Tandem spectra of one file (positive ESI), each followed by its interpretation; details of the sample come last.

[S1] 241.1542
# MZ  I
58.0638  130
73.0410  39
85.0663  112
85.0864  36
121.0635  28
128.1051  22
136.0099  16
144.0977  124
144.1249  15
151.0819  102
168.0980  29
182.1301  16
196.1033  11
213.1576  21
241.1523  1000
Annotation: Unknown. Eluted at 589 s.

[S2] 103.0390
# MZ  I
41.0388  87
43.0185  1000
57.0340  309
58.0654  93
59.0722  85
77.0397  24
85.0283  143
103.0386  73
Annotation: The ion is C4H7O3+. Estimated probability 1.00. Eluted at 591 s.
Peak formulas, by exact mass: 41.0388 C3H5+ (CH2O3 lost) | 43.0185 C2H3O+ (C2H4O2 lost) | 57.0340 C3H5O+ (CH2O2 lost) | 85.0283 C4H5O2+ (H2O lost) | 103.0386 precursor

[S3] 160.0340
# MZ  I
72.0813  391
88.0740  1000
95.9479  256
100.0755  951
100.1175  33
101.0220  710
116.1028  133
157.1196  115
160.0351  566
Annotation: Not annotated. Eluted at 595 s.

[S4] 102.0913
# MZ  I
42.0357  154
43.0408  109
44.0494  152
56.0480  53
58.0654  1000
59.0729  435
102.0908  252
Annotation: The ion is C5H12NO+. May be an in-source fragment. Estimated probability 0.99. Eluted at 597 s.
Peak formulas, by exact mass: 44.0494 C2H6N+ (C3H6O lost) | 58.0654 C3H8N+ (C2H4O lost) | 102.0908 precursor

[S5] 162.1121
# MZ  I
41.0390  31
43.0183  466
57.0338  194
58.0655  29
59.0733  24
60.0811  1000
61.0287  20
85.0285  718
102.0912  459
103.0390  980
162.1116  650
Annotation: The ion is C7H16NO3+. Likely class: Organonitrogen compounds. Estimated probability 1.00. Eluted at 600 s.
Peak formulas, by exact mass: 43.0183 C2H3O+ | 57.0338 C3H5O+ | 60.0811 C3H10N+ | 85.0285 C4H5O2+ (C3H11NO lost) | 102.0912 C5H12NO+ (C2H4O2 lost) | 103.0390 C4H7O3+ (C3H9N lost) | 162.1116 precursor

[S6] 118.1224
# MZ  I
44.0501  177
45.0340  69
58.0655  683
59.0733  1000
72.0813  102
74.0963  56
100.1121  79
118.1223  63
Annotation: The ion is C6H16NO+. Estimated probability 1.00. Eluted at 603 s.
Peak formulas, by exact mass: 44.0501 C2H6N+ (C4H10O lost) | 45.0340 C2H5O+ (C4H11N lost) | 58.0655 C3H8N+ (C3H8O lost) | 72.0813 C4H10N+ (C2H6O lost) | 74.0963 C4H12N+ (C2H4O lost) | 100.1121 C6H14N+ (H2O lost) | 118.1223 precursor

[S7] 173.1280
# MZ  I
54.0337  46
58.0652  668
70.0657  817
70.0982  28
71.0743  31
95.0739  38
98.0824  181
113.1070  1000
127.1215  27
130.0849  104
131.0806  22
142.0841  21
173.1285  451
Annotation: Ion C8H17N2O2+, likely [M+H]+ of C8H16N2O2; structure open. Estimated probability 0.98. Eluted at 606 s.
Structure candidates for C8H16N2O2 [M+H]+, most likely first: 2-(1,4-dimethylpiperazin-2-yl)acetic acid, CN1CCN(C)C(CC(=O)O)C1: 0.41 | something else: 0.59
Peak formulas, by exact mass: 54.0337 C3H4N+ | 58.0652 C3H8N+ | 70.0657 C4H8N+ | 113.1070 C6H13N2+ (C2H4O2 lost) | 173.1285 precursor

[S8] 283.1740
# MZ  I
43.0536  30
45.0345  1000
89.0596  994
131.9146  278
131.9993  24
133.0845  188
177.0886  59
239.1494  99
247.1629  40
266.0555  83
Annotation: No confident match or formula. Eluted at 616 s.

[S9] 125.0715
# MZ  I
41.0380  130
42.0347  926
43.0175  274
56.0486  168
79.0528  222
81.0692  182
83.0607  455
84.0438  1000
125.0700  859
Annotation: The ion is C6H9N2O+. Estimated probability 0.91. Eluted at 620 s.
Peak formulas, by exact mass: 41.0380 C3H5+ (C3H4N2O lost) | 42.0347 C2H4N+ (C4H5NO lost) | 43.0175 C2H3O+ (C4H6N2 lost) | 56.0486 C3H6N+ (C3H3NO lost) | 83.0607 C4H7N2+ (C2H2O lost) | 84.0438 C4H6NO+ (C2H3N lost) | 125.0700 precursor

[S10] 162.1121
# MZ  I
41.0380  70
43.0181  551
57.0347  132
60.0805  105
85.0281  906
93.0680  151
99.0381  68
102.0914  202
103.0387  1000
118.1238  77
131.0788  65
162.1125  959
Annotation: The ion is C7H16NO3+. Likely class: Organonitrogen compounds. Estimated probability 1.00. Eluted at 632 s.
Peak formulas, by exact mass: 41.0380 C3H5+ | 43.0181 C2H3O+ | 60.0805 C3H10N+ | 85.0281 C4H5O2+ (C3H11NO lost) | 102.0914 C5H12NO+ (C2H4O2 lost) | 103.0387 C4H7O3+ (C3H9N lost) | 162.1125 precursor

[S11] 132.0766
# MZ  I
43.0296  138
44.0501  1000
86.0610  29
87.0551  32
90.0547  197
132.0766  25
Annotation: [M+H]+ of Creatine (C4H9N3O2); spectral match. CN(CC(=O)O)C(=N)N. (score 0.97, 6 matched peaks). Eluted at 634 s.
Peak formulas, by exact mass: 44.0501 C2H6N+ (C2H4N2O2 lost) | 87.0551 C3H7N2O+ (CH3NO lost) | 90.0547 C3H8NO2+ (CH2N2 lost) | 132.0766 precursor

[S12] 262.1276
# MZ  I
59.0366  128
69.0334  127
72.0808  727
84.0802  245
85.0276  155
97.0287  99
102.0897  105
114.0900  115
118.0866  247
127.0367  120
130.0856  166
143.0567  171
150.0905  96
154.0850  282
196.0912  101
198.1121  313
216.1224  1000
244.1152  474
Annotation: The ion is C11H20NO6+. Likely class: Carboxylic acids and derivatives. Estimated probability 1.00. Eluted at 635 s.
Peak formulas, by exact mass: 69.0334 C4H5O+ | 72.0808 C4H10N+ | 84.0802 C5H10N+ | 85.0276 C4H5O2+ | 97.0287 C5H5O2+ | 118.0866 C5H12NO2+ | 130.0856 C6H12NO2+ | 150.0905 C9H12NO+ | 198.1121 C10H16NO3+ (CH2O2 + H2O lost) | 216.1224 C10H18NO4+ (CH2O2 lost)

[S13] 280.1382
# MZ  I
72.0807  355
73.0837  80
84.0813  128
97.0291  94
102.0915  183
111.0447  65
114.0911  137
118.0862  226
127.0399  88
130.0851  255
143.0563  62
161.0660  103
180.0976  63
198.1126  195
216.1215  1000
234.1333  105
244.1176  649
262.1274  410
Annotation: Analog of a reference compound (CC(C)(C)C(N)C(=O)OCC(=O)C(O)C(O)C(O)CO); mass difference -14.0157, -CH2. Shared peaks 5, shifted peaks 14. Formula C11H21NO7, [M+H]+. Likely change: one CH2 fewer (demethylated form or lower homolog). The link is tentative. Eluted at 636 s.
Peak formulas, by exact mass: 72.0807 C4H10N+ | 84.0813 C5H10N+ | 97.0291 C5H5O2+ | 102.0915 C5H12NO+ | 114.0911 C6H12NO+ | 118.0862 C5H12NO2+ | 130.0851 C6H12NO2+ | 198.1126 C10H16NO3+ (CH6O4 lost) | 216.1215 C10H18NO4+ (CH2O2 + H2O lost) | 234.1333 C10H20NO5+ (CH2O2 lost) | 244.1176 C11H18NO5+ (2 H2O lost) | 262.1274 C11H20NO6+ (H2O lost)

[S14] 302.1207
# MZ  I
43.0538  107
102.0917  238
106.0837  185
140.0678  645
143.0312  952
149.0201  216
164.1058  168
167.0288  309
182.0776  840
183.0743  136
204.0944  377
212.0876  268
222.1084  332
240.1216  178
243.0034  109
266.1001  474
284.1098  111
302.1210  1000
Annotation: Ion C11H21NNaO7+, likely [M+Na]+ of C11H21NO7; structure open. Estimated probability 0.93. Eluted at 643 s.
Structure candidates for C11H21NO7 [M+Na]+, most likely first: CC(C)C(NC(C=O)C(O)C(O)C(O)CO)C(=O)O: 0.12 | N-(1-deoxy-fructopyranos-1-yl)-valine betaine, CC(C)C(NCC1(O)OCC(O)C(O)C1O)C(=O)O: 0.05 | something else: 0.83
Peak formulas, by exact mass: 43.0538 C3H7+ | 102.0917 C5H12NO+ | 140.0678 C5H11NNaO2+ | 143.0312 C4H8NaO4+ | 164.1058 C10H14NO+ | 182.0776 C7H13NNaO3+ | 222.1084 C10H17NNaO3+ (CH4O4 lost) | 240.1216 C10H19NNaO4+ (CH2O3 lost) | 284.1098 C11H19NNaO6+ (H2O lost) | 302.1210 precursor

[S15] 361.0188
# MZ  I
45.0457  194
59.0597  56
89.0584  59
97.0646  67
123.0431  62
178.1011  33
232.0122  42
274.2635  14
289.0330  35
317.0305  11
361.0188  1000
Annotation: Not annotated. Eluted at 692 s.

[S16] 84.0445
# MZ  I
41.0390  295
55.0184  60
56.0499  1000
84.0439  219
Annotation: The ion is C4H6NO+. Estimated probability 1.00. Eluted at 723 s.
Peak formulas, by exact mass: 41.0390 C3H5+ (HNCO lost) | 55.0184 C3H3O+ (CH3N lost) | 56.0499 C3H6N+ (CO lost) | 84.0439 precursor

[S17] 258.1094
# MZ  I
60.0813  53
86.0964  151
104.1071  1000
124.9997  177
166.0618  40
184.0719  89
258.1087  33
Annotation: Neutral formula C8H20NO6P ([M+H]+); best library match Glycero-3-phosphocholine, SMILES C[N+](C)(C)CCOP(=O)([O-])OCC(O)CO. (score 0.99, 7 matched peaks). Eluted at 729 s.
Peak formulas, by exact mass: 60.0813 C3H10N+ | 86.0964 C5H12N+ | 104.1071 C5H14NO+ | 124.9997 C2H6O4P+ | 166.0618 C5H13NO3P+ (C3H8O3 lost) | 258.1087 precursor

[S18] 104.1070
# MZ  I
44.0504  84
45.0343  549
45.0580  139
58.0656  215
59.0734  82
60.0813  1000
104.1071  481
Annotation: [M]+, C5H14NO, C[N+](C)(C)CCO, Choline [level 2] Isomers are not excluded. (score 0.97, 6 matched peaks) Possibly an in-source product of S17. Eluted at 732 s.
Peak formulas, by exact mass: 45.0343 C2H5O+ (C3H9N lost) | 58.0656 C3H8N+ dimethyliminium | 60.0813 C3H10N+ protonated trimethylamine | 104.1071 precursor

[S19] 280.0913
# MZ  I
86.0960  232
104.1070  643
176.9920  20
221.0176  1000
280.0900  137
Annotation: C8H20NO6P, seen as [M+Na]+. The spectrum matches Glycero-3-phosphocholine, C[N+](C)(C)CCOP(=O)([O-])OCC(O)CO (MSI level 2). Eluted at 732 s.
Peak formulas, by exact mass: 86.0960 C5H12N+ | 104.1070 C5H14NO+ choline | 176.9920 C3H7NaO5P+ | 221.0176 C5H11NaO6P+ (*CCOP(=O)([O-])OCC(O)CO) | 280.0900 precursor

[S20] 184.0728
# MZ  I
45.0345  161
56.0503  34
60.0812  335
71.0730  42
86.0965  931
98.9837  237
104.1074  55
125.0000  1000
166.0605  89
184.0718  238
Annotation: The ion is C5H15NO4P+. Estimated probability 1.00. Eluted at 734 s.
Peak formulas, by exact mass: 60.0812 C3H10N+ | 86.0965 C5H12N+ (H3PO4 lost) | 98.9837 H4O4P+ (C5H11N lost) | 104.1074 C5H14NO+ (HPO3 lost) | 125.0000 C2H6O4P+ (C3H9N lost) | 184.0718 precursor

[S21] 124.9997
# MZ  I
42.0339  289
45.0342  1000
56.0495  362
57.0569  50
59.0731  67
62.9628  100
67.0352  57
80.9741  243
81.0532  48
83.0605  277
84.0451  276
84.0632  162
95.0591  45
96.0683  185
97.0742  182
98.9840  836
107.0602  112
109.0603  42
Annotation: The ion is C2H6O4P+. May be an in-source fragment. Estimated probability 0.97. Eluted at 736 s.
Peak formulas, by exact mass: 45.0342 C2H5O+ (HPO3 lost) | 80.9741 H2O3P+ (C2H4O lost) | 98.9840 H4O4P+ (C2H2 lost)

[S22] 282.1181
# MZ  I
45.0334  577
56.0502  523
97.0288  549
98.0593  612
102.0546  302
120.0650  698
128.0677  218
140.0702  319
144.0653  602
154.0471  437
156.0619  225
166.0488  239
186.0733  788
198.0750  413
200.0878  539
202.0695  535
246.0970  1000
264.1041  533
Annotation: Ion C10H20NO8+, likely [M+H]+ of C10H19NO8; structure open. Estimated probability 0.94. Eluted at 747 s.
Structure candidates for C10H19NO8 [M+H]+, most likely first: CC(O)C(NCC1(O)OCC(O)C(O)C1O)C(=O)O: 0.09 | CC(O)C(NCC(=O)C(O)C(O)C(O)CO)C(=O)O: 0.06 | CC(O)C(NC(C=O)C(O)C(O)C(O)CO)C(=O)O (in silico): 0.06 | N-(1-Deoxy-1-fructosyl)threonine, CC(O)C(NCC1(O)OC(CO)C(O)C1O)C(=O)O: 0.04 | something else: 0.75
Peak formulas, by exact mass: 45.0334 C2H5O+ | 56.0502 C3H6N+ | 97.0288 C5H5O2+ | 98.0593 C5H8NO+ | 102.0546 C4H8NO2+ | 120.0650 C4H10NO3+ | 140.0702 C7H10NO2+ | 144.0653 C6H10NO3+ | 166.0488 C8H8NO3+ | 198.0750 C9H12NO4+ (CH8O4 lost) | 202.0695 C8H12NO5+ (C2H8O3 lost) | 246.0970 C10H16NO6+ (2 H2O lost)

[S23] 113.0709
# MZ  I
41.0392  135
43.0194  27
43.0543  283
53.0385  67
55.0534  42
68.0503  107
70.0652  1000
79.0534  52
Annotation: Ion C5H9N2O+, likely [M+H]+ of C5H8N2O; structure open. Estimated probability 0.95. Eluted at 755 s.
Peak formulas, by exact mass: 41.0392 C3H5+ (C2H4N2O lost) | 43.0543 C3H7+ (C2H2N2O lost) | 53.0385 C4H5+ (CH4N2O lost) | 55.0534 C4H7+ (CH2N2O lost) | 68.0503 C4H6N+ (CH3NO lost) | 70.0652 C4H8N+ (HNCO lost)

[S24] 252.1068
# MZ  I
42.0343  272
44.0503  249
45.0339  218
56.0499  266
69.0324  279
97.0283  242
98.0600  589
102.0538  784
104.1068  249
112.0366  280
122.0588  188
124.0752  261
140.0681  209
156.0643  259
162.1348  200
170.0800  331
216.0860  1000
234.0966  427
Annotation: The ion is C9H18NO7+. Estimated probability 0.97. Eluted at 759 s.
Structure candidates for C9H17NO7 [M+H]+, most likely first: CC(NC(C=O)C(O)C(O)C(O)CO)C(=O)O: 0.16 | CC(OC(C(N)C=O)C(O)C(O)CO)C(=O)O: 0.13 | N-(1-deoxy-fructopyranos-1-yl)-alanine betaine, CC(NCC1(O)OCC(O)C(O)C1O)C(=O)O: 0.07 | something else: 0.64
Peak formulas, by exact mass: 42.0343 C2H4N+ | 44.0503 C2H6N+ | 45.0339 C2H5O+ | 56.0499 C3H6N+ | 97.0283 C5H5O2+ | 98.0600 C5H8NO+ | 104.1068 C5H14NO+ | 124.0752 C7H10NO+ | 156.0643 C7H10NO3+ (C2H8O4 lost) | 170.0800 C8H12NO3+ (CH6O4 lost) | 216.0860 C9H14NO5+ (2 H2O lost) | 234.0966 C9H16NO6+ (H2O lost)

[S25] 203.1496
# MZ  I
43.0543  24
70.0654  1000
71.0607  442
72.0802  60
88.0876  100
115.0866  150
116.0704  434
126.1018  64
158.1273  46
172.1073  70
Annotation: Putatively Symmetric dimethylarginine (C8H18N4O2, [M+H]+): CN=C(NC)NCCCC(N)C(=O)O. (Organic acids and derivatives / Carboxylic acids and derivatives). Eluted at 762 s.
Peak formulas, by exact mass: 70.0654 C4H8N+ | 71.0607 C3H7N2+ | 72.0802 C4H10N+ | 88.0876 C3H10N3+ | 115.0866 C5H11N2O+ (C3H8N2O lost) | 116.0704 C5H10NO2+ (*CCCC(N)C(=O)O) | 126.1018 C6H12N3+ (C2H7NO2 lost) | 172.1073 C7H14N3O2+ (CH5N lost)

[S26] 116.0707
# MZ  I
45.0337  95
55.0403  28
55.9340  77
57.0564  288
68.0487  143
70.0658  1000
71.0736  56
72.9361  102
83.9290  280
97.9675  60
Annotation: The ion is C5H10NO2+. Likely class: Carboxylic acids and derivatives. May be an in-source fragment. Estimated probability 0.98. Eluted at 763 s.
Peak formulas, by exact mass: 45.0337 C2H5O+ (C3H5NO lost) | 68.0487 C4H6N+ (CH4O2 lost) | 70.0658 C4H8N+ (CH2O2 lost)

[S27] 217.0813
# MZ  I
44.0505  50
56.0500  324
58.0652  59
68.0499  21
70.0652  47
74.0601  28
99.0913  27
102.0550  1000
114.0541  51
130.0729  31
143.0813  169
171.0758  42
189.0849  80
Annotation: Ion C8H13N2O5+, likely [M+H]+ of C8H12N2O5; structure open. Likely class: Carboxylic acids and derivatives. Estimated probability 0.96. Eluted at 768 s.
Structure candidates, most likely first: 2-[4-(carboxymethyl)-3-oxopiperazin-1-yl]acetic acid, O=C(O)CN1CCN(CC(=O)O)C(=O)C1 as [M+H]+: 0.39 | Ethylenediaminetriacetic acid, O=C(O)CNCCN(CC(=O)O)CC(=O)O as [M+H-H2O]+: 0.10 | something else: 0.51
Peak formulas, by exact mass: 56.0500 C3H6N+ | 58.0652 C3H8N+ | 70.0652 C4H8N+ | 102.0550 C4H8NO2+ | 114.0541 C5H8NO2+ | 143.0813 C6H11N2O2+ (C2H2O3 lost) | 171.0758 C7H11N2O3+ (CH2O2 lost)

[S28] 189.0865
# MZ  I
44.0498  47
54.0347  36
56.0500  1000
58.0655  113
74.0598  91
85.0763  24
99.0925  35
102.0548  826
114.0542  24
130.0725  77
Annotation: Ion C7H13N2O4+, likely [M+H]+ of C7H12N2O4; structure open. Likely class: Carboxylic acids and derivatives. Estimated probability 0.83. Eluted at 769 s.
Structure candidates for C7H12N2O4 [M+H]+, most likely first: 2-[3-(carboxymethyl)imidazolidin-1-yl]acetic acid, O=C(O)CN1CCN(CC(=O)O)C1: 0.28 | something else: 0.72
Peak formulas, by exact mass: 44.0498 C2H6N+ | 56.0500 C3H6N+ | 58.0655 C3H8N+ | 74.0598 C3H8NO+ | 102.0548 C4H8NO2+ (C3H5NO2 lost)

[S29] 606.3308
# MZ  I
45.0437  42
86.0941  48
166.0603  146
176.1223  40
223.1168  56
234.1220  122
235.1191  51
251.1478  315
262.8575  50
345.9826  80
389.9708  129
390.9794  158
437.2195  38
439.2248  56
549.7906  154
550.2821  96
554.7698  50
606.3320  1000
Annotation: Unassigned. Eluted at 772 s.

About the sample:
Organism or sample type: Homo sapiens
Instrument: 6545 Q-TOF LC/MS
Study: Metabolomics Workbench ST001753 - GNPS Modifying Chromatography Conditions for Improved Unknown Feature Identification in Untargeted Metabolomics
